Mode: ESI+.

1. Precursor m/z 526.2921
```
[62.0616, 0.01]
[81.0702, 0.01]
[91.0591, 0.01]
[104.1087, 0.01]
[145.1003, 0.01]
[155.0908, 0.02]
[159.1224, 0.02]
[293.2242, 0.03] [C15H34O3P+]
[337.2822, 0.02]
[354.2772, 0.04]
[385.2749, 0.47] [C25H37O3+]
[467.2748, 0.09]
[508.2831, 0.13] [C27H43NO6P+]
[526.2950, 1.00] [C27H45NO7P+ precursor]
```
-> Fragments are those of a lysophosphatidylethanolamine. Mass fits LPE 22:6, C27H44NO7P, as [M+H]+. The chain is known only by its carbons and double bonds. It comes off at 74 s.

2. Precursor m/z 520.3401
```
[86.0981, 0.02]
[104.1080, 0.08] [C5H14NO+]
[124.9999, 0.03] [C2H6O4P+]
[166.0622, 0.01]
[184.0730, 0.42] [C5H15NO4P+]
[258.1103, 0.01]
[337.2743, 0.02]
[443.2556, 0.01]
[502.3298, 0.16] [C26H49NO6P+]
[518.6814, 0.01]
[520.3394, 1.00] [C26H51NO7P+ precursor]
```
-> LPC 18:2, C26H50NO7P, [M+H]+; lysophosphatidylcholine by its class-specific fragments. It comes off at 77 s.

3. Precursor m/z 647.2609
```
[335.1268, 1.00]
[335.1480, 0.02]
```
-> [2M+Na]+ of C19H20O4: Benzyl butyl phthalate, CCCCOC(=O)c1ccccc1C(=O)OCc1ccccc1, or an isomer much like it. Another ion of the same compound would help confirm this. It comes off at 65 s.

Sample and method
Method: positive ion mode
Run type: pooled QC
Study: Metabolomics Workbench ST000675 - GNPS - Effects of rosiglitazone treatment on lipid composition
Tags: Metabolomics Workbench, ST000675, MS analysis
